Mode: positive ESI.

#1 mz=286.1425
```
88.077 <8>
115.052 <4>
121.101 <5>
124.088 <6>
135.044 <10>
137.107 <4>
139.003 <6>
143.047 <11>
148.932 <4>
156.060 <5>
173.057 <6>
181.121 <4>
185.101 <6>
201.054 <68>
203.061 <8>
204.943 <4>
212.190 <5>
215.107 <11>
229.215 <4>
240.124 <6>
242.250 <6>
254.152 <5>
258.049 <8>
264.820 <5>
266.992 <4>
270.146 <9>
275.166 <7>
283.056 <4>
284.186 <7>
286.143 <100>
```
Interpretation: Composition C17H20NO3+; not identified further. RT 4.9 min.
Peaks: m/z 115.052 C9H7+; m/z 121.101 C9H13+; m/z 135.044 C8H7O2+; m/z 143.047 C10H7O+; m/z 173.057 C11H9O2+; m/z 181.121 C11H17O2+; m/z 201.054 C12H9O3+; m/z 286.143 C17H20NO3+ (precursor)

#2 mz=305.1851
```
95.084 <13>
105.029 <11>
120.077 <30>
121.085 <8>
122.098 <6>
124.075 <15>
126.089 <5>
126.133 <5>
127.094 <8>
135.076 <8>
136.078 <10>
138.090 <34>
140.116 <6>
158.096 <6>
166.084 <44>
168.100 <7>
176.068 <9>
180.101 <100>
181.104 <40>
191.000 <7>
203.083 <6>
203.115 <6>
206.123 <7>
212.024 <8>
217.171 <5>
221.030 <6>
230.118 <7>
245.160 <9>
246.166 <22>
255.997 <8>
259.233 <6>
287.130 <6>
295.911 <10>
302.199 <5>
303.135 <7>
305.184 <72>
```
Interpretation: Composition C17H25N2O3+; not identified further. RT 3.3 min.
Peaks: m/z 95.084 C7H11+; m/z 105.029 C2H5N2O3+; m/z 121.085 C5H13O3+; m/z 124.075 C7H10NO+; m/z 135.076 C4H11N2O3+; m/z 138.090 C8H12NO+; m/z 158.096 C11H12N+; m/z 166.084 C9H12NO2+; m/z 168.100 C9H14NO2+; m/z 176.068 C10H10NO2+; m/z 180.101 C10H14NO2+; m/z 305.184 C17H25N2O3+ (precursor)

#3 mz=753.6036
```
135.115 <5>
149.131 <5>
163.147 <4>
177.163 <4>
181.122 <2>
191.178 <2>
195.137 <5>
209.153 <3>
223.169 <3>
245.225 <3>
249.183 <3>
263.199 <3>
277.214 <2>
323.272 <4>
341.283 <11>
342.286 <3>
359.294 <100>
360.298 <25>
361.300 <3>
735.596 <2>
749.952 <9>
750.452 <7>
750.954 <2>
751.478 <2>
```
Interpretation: Composition C48H81O6+; not identified further. RT 6.2 min.
Peaks: m/z 135.115 C10H15+; m/z 149.131 C11H17+; m/z 163.147 C12H19+; m/z 177.163 C13H21+; m/z 195.137 C12H19O2+; m/z 341.283 C24H37O+; m/z 359.294 C24H39O2+

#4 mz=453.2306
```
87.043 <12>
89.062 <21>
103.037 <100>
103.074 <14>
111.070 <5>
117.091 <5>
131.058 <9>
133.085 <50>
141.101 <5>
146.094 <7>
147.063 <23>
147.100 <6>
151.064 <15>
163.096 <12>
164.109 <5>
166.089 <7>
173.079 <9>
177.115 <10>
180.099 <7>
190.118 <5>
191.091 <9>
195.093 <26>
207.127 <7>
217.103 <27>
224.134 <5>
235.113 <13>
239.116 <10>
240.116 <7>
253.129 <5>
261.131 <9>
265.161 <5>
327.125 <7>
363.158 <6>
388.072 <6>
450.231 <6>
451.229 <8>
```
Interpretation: Composition C20H37O11+; not identified further. RT 3.4 min.
Peaks: m/z 87.043 C4H7O2+; m/z 103.037 C4H7O3+; m/z 103.074 C5H11O2+; m/z 117.091 C6H13O2+; m/z 133.085 C6H13O3+; m/z 147.063 C6H11O4+; m/z 147.100 C7H15O3+; m/z 163.096 C7H15O4+; m/z 173.079 C8H13O4+; m/z 191.091 C8H15O5+; m/z 261.131 C12H21O6+; m/z 265.161 C12H25O6+; m/z 327.125 C12H23O10+

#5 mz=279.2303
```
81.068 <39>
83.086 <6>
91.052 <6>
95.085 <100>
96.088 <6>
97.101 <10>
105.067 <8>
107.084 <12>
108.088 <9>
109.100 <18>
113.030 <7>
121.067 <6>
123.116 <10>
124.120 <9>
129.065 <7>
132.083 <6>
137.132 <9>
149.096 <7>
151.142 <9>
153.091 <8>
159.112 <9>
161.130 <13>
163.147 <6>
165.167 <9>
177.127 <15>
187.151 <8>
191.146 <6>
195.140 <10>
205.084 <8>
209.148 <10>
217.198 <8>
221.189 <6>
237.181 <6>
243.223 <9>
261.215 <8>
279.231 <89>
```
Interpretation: Composition C18H31O2+; not identified further. RT 5.9 min.
Peaks: m/z 83.086 C6H11+; m/z 95.085 C7H11+; m/z 97.101 C7H13+; m/z 107.084 C8H11+; m/z 109.100 C8H13+; m/z 123.116 C9H15+; m/z 137.132 C10H17+; m/z 149.096 C10H13O+; m/z 161.130 C12H17+; m/z 163.147 C12H19+; m/z 177.127 C12H17O+; m/z 221.189 C15H25O+; m/z 279.231 C18H31O2+ (precursor)

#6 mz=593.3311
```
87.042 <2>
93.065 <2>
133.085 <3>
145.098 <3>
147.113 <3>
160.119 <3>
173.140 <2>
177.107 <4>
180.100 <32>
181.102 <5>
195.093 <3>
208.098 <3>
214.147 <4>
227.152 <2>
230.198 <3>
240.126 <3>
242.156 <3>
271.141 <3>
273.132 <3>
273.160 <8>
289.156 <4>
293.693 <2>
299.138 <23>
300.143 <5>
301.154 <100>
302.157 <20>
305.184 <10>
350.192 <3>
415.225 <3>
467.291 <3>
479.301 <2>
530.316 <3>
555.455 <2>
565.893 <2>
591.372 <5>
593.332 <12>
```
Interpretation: Ion C33H45N4O6+, likely [M+H]+ of C33H44N4O6; structure open. RT 6.0 min.
Ranked candidates for C33H44N4O6 [M+H]+: CCC1=C(C)C(Cc2[nH]c(Cc3[nH]c(CC4NC(=O)C(C)C4CC)c(C)c3CCC(=O)O)c(CCC(=O)O)c2C)=NC1=O (0.30); CCC1=C(C)C(Cc2[nH]c(Cc3[nH]c(CC4NC(=O)C(CC)=C4C)c(C)c3CCC(=O)O)c(CCC(=O)O)c2C)NC1=O (0.06); other (0.64)
Peaks: m/z 180.100 C10H14NO2+; m/z 273.160 C21H21+; m/z 299.138 C17H19N2O3+; m/z 305.184 C17H25N2O3+; m/z 593.332 C33H45N4O6+ (precursor)

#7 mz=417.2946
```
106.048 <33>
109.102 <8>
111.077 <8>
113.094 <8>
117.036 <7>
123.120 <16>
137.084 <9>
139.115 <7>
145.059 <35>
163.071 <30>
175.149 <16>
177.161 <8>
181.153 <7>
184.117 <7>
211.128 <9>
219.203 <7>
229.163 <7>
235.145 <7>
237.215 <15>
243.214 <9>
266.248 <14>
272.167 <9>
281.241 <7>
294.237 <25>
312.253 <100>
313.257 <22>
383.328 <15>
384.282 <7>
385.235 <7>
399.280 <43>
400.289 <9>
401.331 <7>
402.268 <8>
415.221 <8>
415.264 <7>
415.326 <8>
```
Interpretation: Ion C21H41N2O6+, likely [M+H]+ of C21H40N2O6; structure open. RT 5.6 min.
Ranked candidates for C21H40N2O6 [M+H]+: CCCCCCCCCCCCCC(O)CC(=O)NCC(=O)NC(CO)C(=O)O (in silico) (0.20); CC(C)CCCCCCCCCCC(O)CC(=O)NCC(=O)NC(CO)C(=O)O (in silico) (0.04); other (0.76)
Peaks: m/z 113.094 C7H13O+; m/z 145.059 C5H9N2O3+; m/z 163.071 C5H11N2O4+; m/z 211.128 C7H19N2O5+; m/z 219.203 C11H27N2O2+; m/z 312.253 C18H34NO3+; m/z 399.280 C21H39N2O5+

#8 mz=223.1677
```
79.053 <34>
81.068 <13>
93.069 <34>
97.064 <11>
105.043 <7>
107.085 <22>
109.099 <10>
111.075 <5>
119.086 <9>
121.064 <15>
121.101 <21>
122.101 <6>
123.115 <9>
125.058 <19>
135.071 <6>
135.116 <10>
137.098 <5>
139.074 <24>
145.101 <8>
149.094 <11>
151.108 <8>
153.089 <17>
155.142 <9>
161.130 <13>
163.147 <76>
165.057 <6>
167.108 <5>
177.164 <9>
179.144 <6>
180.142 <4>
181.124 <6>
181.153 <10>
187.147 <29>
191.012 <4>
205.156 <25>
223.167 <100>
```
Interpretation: Composition C14H23O2+; not identified further. RT 4.0 min.
Peaks: m/z 79.053 C6H7+; m/z 81.068 C6H9+; m/z 93.069 C7H9+; m/z 97.064 C6H9O+; m/z 107.085 C8H11+; m/z 109.099 C8H13+; m/z 121.064 C8H9O+; m/z 121.101 C9H13+; m/z 123.115 C9H15+; m/z 125.058 C7H9O2+; m/z 135.116 C10H15+; m/z 139.074 C8H11O2+; m/z 145.101 C11H13+; m/z 149.094 C10H13O+; m/z 153.089 C9H13O2+; m/z 155.142 C10H19O+; m/z 161.130 C12H17+; m/z 163.147 C12H19+; m/z 177.164 C13H21+; m/z 187.147 C14H19+; m/z 205.156 C14H21O+; m/z 223.167 C14H23O2+ (precursor)

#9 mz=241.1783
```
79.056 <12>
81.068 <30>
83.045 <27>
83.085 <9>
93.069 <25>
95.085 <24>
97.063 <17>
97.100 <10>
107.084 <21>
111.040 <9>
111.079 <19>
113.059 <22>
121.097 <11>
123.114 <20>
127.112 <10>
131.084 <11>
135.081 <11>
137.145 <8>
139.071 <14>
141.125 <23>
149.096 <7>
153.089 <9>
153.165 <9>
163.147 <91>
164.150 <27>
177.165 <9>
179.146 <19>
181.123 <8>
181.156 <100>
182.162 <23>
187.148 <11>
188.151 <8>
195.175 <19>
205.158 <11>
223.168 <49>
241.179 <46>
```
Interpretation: Composition C14H25O3+; not identified further. RT 4.1 min.
Peaks: m/z 81.068 C6H9+; m/z 83.085 C6H11+; m/z 93.069 C7H9+; m/z 95.085 C7H11+; m/z 97.063 C6H9O+; m/z 97.100 C7H13+; m/z 107.084 C8H11+; m/z 111.079 C7H11O+; m/z 113.059 C6H9O2+; m/z 131.084 C10H11+; m/z 153.089 C9H13O2+; m/z 163.147 C12H19+; m/z 181.156 C12H21O+; m/z 187.148 C14H19+; m/z 205.158 C14H21O+; m/z 223.168 C14H23O2+; m/z 241.179 C14H25O3+ (precursor)

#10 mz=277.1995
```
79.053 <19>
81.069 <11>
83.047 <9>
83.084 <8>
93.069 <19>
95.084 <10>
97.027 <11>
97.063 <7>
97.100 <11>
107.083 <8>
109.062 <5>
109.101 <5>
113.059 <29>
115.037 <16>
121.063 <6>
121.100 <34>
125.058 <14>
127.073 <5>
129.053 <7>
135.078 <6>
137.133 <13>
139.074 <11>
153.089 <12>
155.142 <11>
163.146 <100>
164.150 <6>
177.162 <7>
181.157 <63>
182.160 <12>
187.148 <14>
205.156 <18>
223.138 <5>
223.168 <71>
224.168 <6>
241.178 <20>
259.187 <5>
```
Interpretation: Ion C14H29O5+, likely [M+H]+ of C14H28O5; structure open. RT 4.0 min.
Peaks: m/z 79.053 C6H7+; m/z 81.069 C6H9+; m/z 83.084 C6H11+; m/z 93.069 C7H9+; m/z 95.084 C7H11+; m/z 97.027 C5H5O2+; m/z 97.063 C6H9O+; m/z 97.100 C7H13+; m/z 109.101 C8H13+; m/z 113.059 C6H9O2+; m/z 121.063 C8H9O+; m/z 121.100 C9H13+; m/z 125.058 C7H9O2+; m/z 129.053 C6H9O3+; m/z 137.133 C10H17+; m/z 139.074 C8H11O2+; m/z 155.142 C10H19O+; m/z 163.146 C12H19+; m/z 177.162 C13H21+; m/z 181.157 C12H21O+; m/z 187.148 C14H19+; m/z 205.156 C14H21O+; m/z 223.168 C14H23O2+; m/z 241.178 C14H25O3+; m/z 259.187 C14H27O4+

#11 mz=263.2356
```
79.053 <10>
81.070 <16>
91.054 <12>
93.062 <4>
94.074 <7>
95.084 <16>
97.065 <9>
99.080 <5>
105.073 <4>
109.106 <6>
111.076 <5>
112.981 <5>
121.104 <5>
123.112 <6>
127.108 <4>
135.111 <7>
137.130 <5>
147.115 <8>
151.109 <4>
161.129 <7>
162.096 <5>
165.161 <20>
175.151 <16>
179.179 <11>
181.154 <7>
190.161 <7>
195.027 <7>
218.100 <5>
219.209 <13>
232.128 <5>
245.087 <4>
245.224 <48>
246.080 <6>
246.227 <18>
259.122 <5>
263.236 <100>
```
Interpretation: Composition C18H31O+; not identified further. RT 6.1 min.
Peaks: m/z 79.053 C6H7+; m/z 81.070 C6H9+; m/z 91.054 C7H7+; m/z 95.084 C7H11+; m/z 97.065 C6H9O+; m/z 99.080 C6H11O+; m/z 137.130 C10H17+; m/z 147.115 C11H15+; m/z 165.161 C12H21+; m/z 179.179 C13H23+; m/z 219.209 C16H27+; m/z 245.224 C18H29+; m/z 263.236 C18H31O+ (precursor)

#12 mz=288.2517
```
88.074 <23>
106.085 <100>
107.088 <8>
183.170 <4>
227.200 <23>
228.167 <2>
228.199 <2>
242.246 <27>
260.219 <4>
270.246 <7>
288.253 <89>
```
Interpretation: [M+H]+ of C16H33NO3: Lauryl diethanolamide, CCCCCCCCCCCC(=O)N(CCO)CCO, or an isomer much like it. Likely class: Fatty Acyls. RT 5.2 min.
Ranked candidates for C16H33NO3 [M+H]+: Lauryl diethanolamide, CCCCCCCCCCCC(=O)N(CCO)CCO (0.15); other (0.85)
Peaks: m/z 88.074 C4H10NO+; m/z 106.085 C4H12NO2+; m/z 227.200 C14H27O2+; m/z 242.246 C15H32NO+; m/z 288.253 C16H34NO3+ (precursor)

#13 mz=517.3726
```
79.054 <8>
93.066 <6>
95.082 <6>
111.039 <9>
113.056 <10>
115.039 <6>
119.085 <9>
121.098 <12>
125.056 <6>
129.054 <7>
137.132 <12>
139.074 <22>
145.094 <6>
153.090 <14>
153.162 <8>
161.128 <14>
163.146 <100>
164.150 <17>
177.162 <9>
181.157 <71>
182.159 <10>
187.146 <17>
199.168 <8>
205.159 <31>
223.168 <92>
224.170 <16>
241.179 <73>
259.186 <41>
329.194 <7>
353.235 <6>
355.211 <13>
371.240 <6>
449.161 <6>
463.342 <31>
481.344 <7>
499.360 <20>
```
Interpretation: Composition C28H53O8+; not identified further. RT 5.7 min.
Peaks: m/z 79.054 C6H7+; m/z 115.039 C5H7O3+; m/z 119.085 C9H11+; m/z 129.054 C6H9O3+; m/z 137.132 C10H17+; m/z 139.074 C8H11O2+; m/z 153.090 C9H13O2+; m/z 153.162 C11H21+; m/z 163.146 C12H19+; m/z 177.162 C13H21+; m/z 181.157 C12H21O+; m/z 187.146 C14H19+; m/z 199.168 C12H23O2+; m/z 223.168 C14H23O2+; m/z 241.179 C14H25O3+; m/z 329.194 C17H29O6+; m/z 371.240 C20H35O6+; m/z 463.342 C28H47O5+; m/z 499.360 C28H51O7+

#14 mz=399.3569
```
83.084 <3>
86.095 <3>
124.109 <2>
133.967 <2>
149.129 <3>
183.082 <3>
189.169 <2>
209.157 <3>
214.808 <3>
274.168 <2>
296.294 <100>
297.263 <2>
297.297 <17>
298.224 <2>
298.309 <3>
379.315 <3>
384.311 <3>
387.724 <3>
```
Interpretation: Ion C23H47N2O3+, likely [M+H]+ of C23H46N2O3; structure open. RT 5.8 min.
Ranked candidates for C23H46N2O3 [M+H]+: pendecamaine, CCCCCCCCCCCCCCCC(=O)NCCC[N+](C)(C)CC(=O)[O-] (0.46); other (0.54)
Peaks: m/z 296.294 C19H38NO+

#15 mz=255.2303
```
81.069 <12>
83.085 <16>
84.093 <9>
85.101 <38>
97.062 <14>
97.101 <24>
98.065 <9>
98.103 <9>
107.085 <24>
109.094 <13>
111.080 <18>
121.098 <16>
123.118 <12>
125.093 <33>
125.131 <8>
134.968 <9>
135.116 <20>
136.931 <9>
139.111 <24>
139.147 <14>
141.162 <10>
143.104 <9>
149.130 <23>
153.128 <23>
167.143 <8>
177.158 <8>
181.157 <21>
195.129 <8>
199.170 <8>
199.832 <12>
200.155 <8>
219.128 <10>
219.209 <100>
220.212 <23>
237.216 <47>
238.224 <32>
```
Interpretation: Composition C16H31O2+; not identified further. Possibly formed in the source. RT 5.8 min.
Peaks: m/z 81.069 C6H9+; m/z 83.085 C6H11+; m/z 85.101 C6H13+; m/z 97.101 C7H13+; m/z 107.085 C8H11+; m/z 111.080 C7H11O+; m/z 125.131 C9H17+; m/z 135.116 C10H15+; m/z 139.111 C9H15O+; m/z 139.147 C10H19+; m/z 141.162 C10H21+; m/z 181.157 C12H21O+; m/z 219.209 C16H27+

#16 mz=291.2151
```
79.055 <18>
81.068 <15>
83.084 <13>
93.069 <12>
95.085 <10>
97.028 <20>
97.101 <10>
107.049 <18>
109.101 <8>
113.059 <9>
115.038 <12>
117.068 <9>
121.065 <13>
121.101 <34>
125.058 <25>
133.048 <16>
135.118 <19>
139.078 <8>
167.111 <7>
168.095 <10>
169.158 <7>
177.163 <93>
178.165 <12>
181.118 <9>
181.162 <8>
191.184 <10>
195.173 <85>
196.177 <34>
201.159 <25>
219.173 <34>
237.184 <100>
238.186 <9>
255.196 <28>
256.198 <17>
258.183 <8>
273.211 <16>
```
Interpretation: Ion C15H31O5+, likely [M+H]+ of C15H30O5; structure open. RT 4.4 min.
Peaks: m/z 79.055 C6H7+; m/z 93.069 C7H9+; m/z 95.085 C7H11+; m/z 97.028 C5H5O2+; m/z 97.101 C7H13+; m/z 107.049 C7H7O+; m/z 109.101 C8H13+; m/z 113.059 C6H9O2+; m/z 115.038 C5H7O3+; m/z 117.068 C9H9+; m/z 121.101 C9H13+; m/z 125.058 C7H9O2+; m/z 133.048 C5H9O4+; m/z 169.158 C11H21O+; m/z 177.163 C13H21+; m/z 195.173 C13H23O+; m/z 219.173 C15H23O+; m/z 237.184 C15H25O2+

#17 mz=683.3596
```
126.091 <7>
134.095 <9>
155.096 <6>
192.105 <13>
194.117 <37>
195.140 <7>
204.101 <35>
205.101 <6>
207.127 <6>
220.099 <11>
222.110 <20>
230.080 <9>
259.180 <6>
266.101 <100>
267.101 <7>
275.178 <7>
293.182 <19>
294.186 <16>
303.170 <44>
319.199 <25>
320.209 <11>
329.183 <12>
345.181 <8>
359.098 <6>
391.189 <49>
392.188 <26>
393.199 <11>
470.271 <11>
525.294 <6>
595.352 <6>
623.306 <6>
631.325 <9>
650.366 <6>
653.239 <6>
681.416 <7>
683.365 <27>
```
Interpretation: No confident match or formula. RT 4.1 min.

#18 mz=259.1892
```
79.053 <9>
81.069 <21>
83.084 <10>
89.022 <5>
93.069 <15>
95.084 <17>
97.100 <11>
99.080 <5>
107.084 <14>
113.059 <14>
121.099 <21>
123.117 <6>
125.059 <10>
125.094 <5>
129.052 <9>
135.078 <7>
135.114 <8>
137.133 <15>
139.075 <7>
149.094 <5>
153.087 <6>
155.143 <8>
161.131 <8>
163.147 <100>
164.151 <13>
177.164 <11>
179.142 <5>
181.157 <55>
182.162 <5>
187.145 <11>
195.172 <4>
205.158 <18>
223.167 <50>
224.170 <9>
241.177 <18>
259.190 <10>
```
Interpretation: Ion C14H27O4+, likely [M+H]+ of C14H26O4; structure open. RT 4.0 min.
Peaks: m/z 79.053 C6H7+; m/z 81.069 C6H9+; m/z 83.084 C6H11+; m/z 89.022 C3H5O3+; m/z 93.069 C7H9+; m/z 95.084 C7H11+; m/z 97.100 C7H13+; m/z 99.080 C6H11O+; m/z 107.084 C8H11+; m/z 113.059 C6H9O2+; m/z 121.099 C9H13+; m/z 123.117 C9H15+; m/z 125.059 C7H9O2+; m/z 125.094 C8H13O+; m/z 135.078 C9H11O+; m/z 139.075 C8H11O2+; m/z 155.143 C10H19O+; m/z 161.131 C12H17+; m/z 163.147 C12H19+; m/z 179.142 C12H19O+; m/z 181.157 C12H21O+; m/z 195.172 C13H23O+; m/z 205.158 C14H21O+; m/z 223.167 C14H23O2+; m/z 241.177 C14H25O3+; m/z 259.190 C14H27O4+ (precursor)

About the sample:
Sample origin: Homo sapiens
MS platform: maXis impact HD
Preparation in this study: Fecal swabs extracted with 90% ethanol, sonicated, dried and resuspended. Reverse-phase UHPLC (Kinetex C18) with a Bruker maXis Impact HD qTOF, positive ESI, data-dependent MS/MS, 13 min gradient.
Material: stool (fecal swab)
Method: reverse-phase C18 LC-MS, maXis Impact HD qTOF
Extract: 90% ethanol-water
Title: American Gut Phase 1 - Metabolomics
